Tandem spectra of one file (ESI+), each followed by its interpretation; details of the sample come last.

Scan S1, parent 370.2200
81.0700 | 0.48 = C6H9+; 85.0285 | 1.00 = C4H5O2+; 93.0699 | 0.27 = C7H9+
95.0855 | 0.28 = C7H11+; 163.1119 | 0.46 = C11H15O+; 191.1069 | 0.23 = C12H15O2+ (C7H17NO4 lost)
203.0702 | 0.47 = C12H11O3+ (C7H21NO3 lost); 204.0739 | 0.30; 288.1592 | 0.25 = C17H22NO3+ (C2H10O3 lost)
370.2222 | 0.80 = precursor
Identity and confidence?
Level 3: CAR 12:3;O2 | C19H31NO6 | [M+H]+. RT 3.8 min.

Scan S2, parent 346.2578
81.0700 | 0.22 = C6H9+; 85.0285 | 1.00 = C4H5O2+; 95.0854 | 0.18 = C7H11+
149.1325 | 0.21 = C11H17+ (C7H19NO5 lost); 167.1428 | 0.32 = C11H19O+ (C7H17NO4 lost); 247.1685 | 0.21 = C16H23O2+ (C2H13NO3 lost)
257.1535 | 0.19; 275.1638 | 0.54; 293.1746 | 0.22
346.2588 | 0.87 = precursor
Identity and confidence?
Level 3: CAR 11:0;O | C18H35NO5 | [M+H]+. Only the carbons, unsaturation and extra oxygens of the chain are known. RT 3.7 min.

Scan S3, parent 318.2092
81.0700 | 0.75 = C6H9+; 93.0698 | 0.37 = C7H9+; 95.0855 | 0.85 = C7H11+
107.0854 | 0.46 = C8H11+; 109.1011 | 0.39 = C8H13+; 121.1011 | 0.62 = C9H13+ (C7H19NO3S lost)
163.1481 | 1.00 = C12H19+ (C4H13NO3S lost); 187.1480 | 0.73 = C14H19+ (C2H13NO3S lost); 205.1586 | 0.60 = C14H21O+ (C2H11NO2S lost)
223.1692 | 0.55 = C14H23O2+ (C2H9NOS lost)
Best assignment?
C16H32NO3S+; most likely C16H28O3S as [M+NH4]+. No structure assigned. Estimated probability 0.84. RT 3.9 min.

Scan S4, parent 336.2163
60.0812 | 0.08 = C3H10N+; 85.0285 | 1.00 = C4H5O2+; 91.0542 | 0.05 = C7H7+
105.0698 | 0.08 = C8H9+; 119.0855 | 0.05 = C9H11+; 147.1168 | 0.22 = C11H15+ (C8H15NO4 lost)
157.0496 | 0.05 = C7H9O4+ (C12H21N lost); 175.1116 | 0.07 = C12H15O+ (C7H15NO3 lost); 277.1429 | 0.08 = C16H21O4+ (C3H9N lost)
336.2166 | 0.34 = precursor
Best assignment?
Ion formula C19H30NO4+; adduct and structure open. Estimated probability 1.00. RT 3.9 min.

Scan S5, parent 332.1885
81.0700 | 0.38 = C6H9+; 95.0855 | 0.35 = C7H11+; 149.1325 | 0.33 = C11H17+ (C5H13NO4S lost)
173.1324 | 0.75 = C13H17+ (C3H13NO4S lost); 191.1429 | 0.40 = C13H19O+ (C3H11NO3S lost); 201.1272 | 0.48 = C14H17O+ (C2H13NO3S lost)
219.1380 | 1.00 = C14H19O2+ (C2H11NO2S lost); 237.1484 | 0.63 = C14H21O3+ (C2H9NOS lost); 255.1588 | 0.76 = C14H23O4+ (C2H7NS lost)
315.1614 | 0.31 = C16H27O4S+ (NH3 lost)
Best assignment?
Ion formula C16H30NO4S+; adduct and structure open. Estimated probability 0.90. RT 3.8 min.

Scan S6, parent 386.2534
60.0812 | 0.21 = C3H10N+; 81.0700 | 0.11 = C6H9+; 85.0285 | 1.00 = C4H5O2+
95.0855 | 0.12 = C7H11+; 161.1324 | 0.27 = C12H17+; 179.1430 | 0.17 = C12H19O+
189.1271 | 0.07 = C13H17O+ (C7H19NO5 lost); 207.1378 | 0.07 = C13H19O2+ (C7H17NO4 lost); 281.1742 | 0.08 = C16H25O4+ (C4H11NO2 lost)
386.2537 | 0.97 = precursor
What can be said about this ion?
CAR 13:2;O2, C20H35NO6, [M+H]+; acylcarnitine by its class-specific fragments. Only the carbons, unsaturation and extra oxygens of the chain are known. RT 3.8 min.

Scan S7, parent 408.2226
81.0700 | 0.23 = C6H9+; 83.0856 | 0.51 = C6H11+; 95.0855 | 0.25 = C7H11+
115.0753 | 0.35 = C6H11O2+; 119.0855 | 0.24 = C9H11+; 137.1324 | 0.55 = C10H17+
141.0182 | 0.25 = C6H5O4+; 161.1325 | 0.97 = C12H17+; 179.1430 | 1.00 = C12H19O+
197.1537 | 0.28 = C12H21O2+
Best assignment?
C18H34NO9+; most likely C18H30O9 as [M+NH4]+. No structure assigned. Estimated probability 0.95. RT 3.7 min.

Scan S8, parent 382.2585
57.0339 | 0.16 = C3H5O+; 60.0812 | 0.19 = C3H10N+; 85.0285 | 0.58 = C4H5O2+
95.0855 | 0.19 = C7H11+; 105.0699 | 0.09 = C8H9+; 107.0856 | 0.09 = C8H11+
114.0662 | 0.10; 119.0856 | 0.12 = C9H11+; 161.1325 | 0.28 = C12H17+
382.2591 | 1.00 = precursor
Which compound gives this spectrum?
CAR 14:3;O, C21H35NO5, [M+H]+; acylcarnitine by its class-specific fragments. RT 3.9 min.

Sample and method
Organism or sample type: Homo sapiens
Acquired on: Q Exactive
Study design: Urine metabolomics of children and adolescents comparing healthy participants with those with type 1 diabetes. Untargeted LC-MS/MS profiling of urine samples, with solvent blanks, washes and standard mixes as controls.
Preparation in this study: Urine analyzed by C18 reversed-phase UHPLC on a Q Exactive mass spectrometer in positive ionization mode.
Method: C18 RP-UHPLC positive mode, Q Exactive
Clinical group: type 1 diabetes
Material: urine
Dataset: SEED Grants - - Urine
MassIVE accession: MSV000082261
